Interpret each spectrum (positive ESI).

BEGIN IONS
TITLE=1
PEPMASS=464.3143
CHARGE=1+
98.9845 8 H4O4P+
149.0961 12 C10H13O+
155.0111 12 C3H8O5P+
292.3005 100 C20H38N+
293.3033 27
310.3114 25 C20H40NO+
311.3137 7
390.2776 8 C20H41NO4P+ (loss of C3H6O2)
446.3042 10 C23H45NO5P+ (loss of H2O)
464.3119 12 precursor
END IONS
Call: C23H47NO6P+; most likely C23H46NO6P as [M+H]+. No structure assigned. Likely class: Glycerophospholipids. Observed at 6.9 min.
Ranked candidates for C23H46NO6P [M+H]+: CCCCCC=CCC=CCCCCCCCCNCCOP(=O)(O)OCC(O)CO (in silico), p=0.14; other, p=0.86

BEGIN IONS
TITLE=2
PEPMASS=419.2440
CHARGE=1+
123.1175 9 C9H15+
149.0955 10
154.0638 9
181.0851 9
197.0814 100 C10H13O4+
198.0863 10
219.1019 8 C13H15O3+
231.1037 13
235.0978 11 C13H15O4+
237.1119 8 C13H17O4+
END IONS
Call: The ion is C24H35O6+. Likely class: Prenol lipids. Observed at 6.9 min.

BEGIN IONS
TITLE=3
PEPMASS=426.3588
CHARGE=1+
85.0290 97 C4H5O2+
86.0326 8
95.0857 9 C7H11+
107.0856 7 C8H11+
109.1012 10 C8H13+
123.0421 8
144.1031 17 C7H14NO2+
149.0961 15 C10H13O+
367.2852 12 C22H39O4+ (loss of C3H9N)
426.3587 100 precursor
END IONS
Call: Lipid: CAR 18:1 (C25H47NO4, [M+H]+). Observed at 6.9 min.

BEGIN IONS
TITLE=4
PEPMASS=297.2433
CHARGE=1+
81.0698 35 C6H9+
95.0860 52 C7H11+
99.0810 30 C6H11O+
105.0711 28 C8H9+
107.0868 26 C8H11+
119.0865 27 C9H11+
121.1023 24 C9H13+
131.0850 22 C10H11+
147.1170 100 C11H15+
165.1273 27 C11H17O+
END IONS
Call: The ion is C18H33O3+. Observed at 7.0 min.

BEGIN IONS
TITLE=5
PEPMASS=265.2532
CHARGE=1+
79.0547 40 C6H7+
81.0706 47 C6H9+
83.0855 34 C6H11+
93.0703 55 C7H9+
95.0856 100 C7H11+
107.0852 65 C8H11+
109.1016 37 C8H13+
121.1018 97 C9H13+
135.1172 76 C10H15+
149.1330 45 C11H17+
END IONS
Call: The ion is C18H33O+. Observed at 7.2 min.

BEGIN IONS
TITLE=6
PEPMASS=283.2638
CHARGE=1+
81.0704 64 C6H9+
83.0861 79 C6H11+
93.0705 94 C7H9+
95.0859 100 C7H11+
97.0654 60 C6H9O+
97.1014 68 C7H13+
107.0862 96 C8H11+
121.1014 98 C9H13+
135.1172 100 C10H15+
149.1328 77 C11H17+
END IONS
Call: The ion is C18H35O2+. Likely class: Fatty Acyls. Observed at 7.2 min.

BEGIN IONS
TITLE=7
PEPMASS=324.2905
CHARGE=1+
67.0548 23 C5H7+
79.0550 27 C6H7+
81.0705 79 C6H9+
91.0548 21 C7H7+
93.0700 25 C7H9+
95.0860 100 C7H11+
109.1013 51 C8H13+
133.1017 22 C10H13+
306.2793 60 C20H36NO+ (loss of H2O)
307.2658 20
END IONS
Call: The ion is C20H38NO2+. Observed at 7.2 min.

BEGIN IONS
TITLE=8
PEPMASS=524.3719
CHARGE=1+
86.0972 5 C5H12N+
104.1073 22 C5H14NO+
125.0003 6 C2H6O4P+
184.0737 100 C5H15NO4P+
185.0768 6
524.3708 20 precursor
END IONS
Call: Level 3: LPC 18:0 | C26H54NO7P | [M+H]+. Branching and the place of the chain on the backbone are not determined. Observed at 7.3 min.

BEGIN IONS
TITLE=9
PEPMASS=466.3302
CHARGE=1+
101.0609 5 C5H9O2+
155.0105 7 C3H8O5P+
165.0914 8 C10H13O2+
294.3166 100 C20H40N+
295.3203 33
312.3264 22 C20H42NO+
313.3334 4
392.2921 6
448.3207 10 C23H47NO5P+ (loss of H2O)
466.3289 14 precursor
END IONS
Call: C23H49NO6P+; most likely C23H48NO6P as [M+H]+. No structure assigned. Likely class: Glycerophospholipids. Observed at 7.3 min.
Ranked candidates for C23H48NO6P [M+H]+: CCCCCCCCC=CCCCCCCCCNCCOP(=O)(O)OCC(O)CO (in silico), p=0.09; other, p=0.91

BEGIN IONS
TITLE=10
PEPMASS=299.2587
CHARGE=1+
67.0549 32 C5H7+
71.0865 59 C5H11+
81.0705 97 C6H9+
95.0865 85 C7H11+
97.1013 32 C7H13+
107.0863 37 C8H11+
109.1016 47 C8H13+
123.1175 79 C9H15+
133.1018 33 C10H13+
141.1281 100 C9H17O+
END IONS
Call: C18H35O3+; most likely C18H34O3 as [M+H]+. No structure assigned. Likely class: Fatty Acyls. Observed at 7.4 min.
Ranked candidates for C18H34O3 [M+H]+: 10-Oxooctadecanoic acid, CCCCCCCCC(=O)CCCCCCCCC(=O)O, p=0.50; other, p=0.50

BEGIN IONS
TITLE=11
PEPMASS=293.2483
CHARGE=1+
67.0548 22 C5H7+
81.0704 56 C6H9+
95.0863 100 C7H11+
109.1031 35
121.1008 38 C9H13+
123.0807 31
131.0854 35 C10H11+
135.1160 49
159.1178 33 C12H15+
211.1688 24
END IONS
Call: The ion is C19H33O2+. Observed at 7.5 min.

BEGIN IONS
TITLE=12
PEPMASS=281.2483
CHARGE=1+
81.0705 65 C6H9+
83.0861 43 C6H11+
95.0861 100 C7H11+
97.1022 44 C7H13+
105.0699 46 C8H9+
107.0858 49 C8H11+
109.1013 81 C8H13+
119.0860 57 C9H11+
133.1012 75 C10H13+
147.1177 58 C11H15+
END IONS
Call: The ion is C18H33O2+. Likely class: Fatty Acyls. Observed at 8.0 min.

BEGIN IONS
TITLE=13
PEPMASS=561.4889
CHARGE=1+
95.0861 88 C7H11+
97.1010 66 C7H13+
109.1017 77 C8H13+
123.0420 63
123.1172 57 C9H15+
147.1157 68
175.1486 61 C13H19+
245.2265 100 C18H29+
263.2370 84 C18H31O+
561.4860 93 precursor
END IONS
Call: The ion is C36H65O4+. Likely class: Fatty Acyls. Observed at 8.1 min.

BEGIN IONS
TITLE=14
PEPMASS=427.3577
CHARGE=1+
95.0874 7
121.1024 7 C9H13+
149.0968 9 C10H13O+
163.1123 15 C11H15O+
165.0915 100 C10H13O2+
166.0954 9
177.0916 16 C11H13O2+
191.1072 11 C12H15O2+
203.1074 8 C13H15O2+
205.1233 18 C13H17O2+
END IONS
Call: The ion is C29H47O2+. Likely class: Prenol lipids. Observed at 8.2 min.
Ranked candidates for C29H46O2 [M+H]+: CC(C)=CCCC(C)=CCCC(C)CCCC1(C)CCc2c(C)c(O)c(C)c(C)c2O1, p=0.48; other, p=0.52

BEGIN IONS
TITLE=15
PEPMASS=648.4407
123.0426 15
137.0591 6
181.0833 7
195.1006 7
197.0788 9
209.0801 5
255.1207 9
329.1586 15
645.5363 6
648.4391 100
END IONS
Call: Not annotated. Observed at 10.4 min.

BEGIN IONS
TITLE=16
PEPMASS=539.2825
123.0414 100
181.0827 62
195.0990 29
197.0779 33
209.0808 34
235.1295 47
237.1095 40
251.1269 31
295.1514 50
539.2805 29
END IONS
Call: Unknown. Observed at 11.3 min.

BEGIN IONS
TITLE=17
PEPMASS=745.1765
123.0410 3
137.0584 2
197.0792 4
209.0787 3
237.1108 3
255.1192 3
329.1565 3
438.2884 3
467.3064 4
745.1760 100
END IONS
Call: Unassigned. Observed at 11.5 min.

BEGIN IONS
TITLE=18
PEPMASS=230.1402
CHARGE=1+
82.0640 7
107.0604 36 C6H7N2+
108.0665 7
124.0871 70 C6H10N3+
125.0881 6
148.0876 79 C8H10N3+ (loss of C4H6N2)
149.0830 32 C7H9N4+ (loss of C5H7N)
172.0863 10
189.1118 20
230.1401 100 precursor
END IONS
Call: The ion is C12H16N5+. Likely class: Diazines. Observed at 12.2 min.

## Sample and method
Sample origin: Mus musculus
Instrument: maXis
Preparation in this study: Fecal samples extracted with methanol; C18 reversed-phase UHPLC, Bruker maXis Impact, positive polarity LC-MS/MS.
Extract: methanol
Method: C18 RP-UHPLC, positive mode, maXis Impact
Material: feces
Study: SEED Mouse Fecal
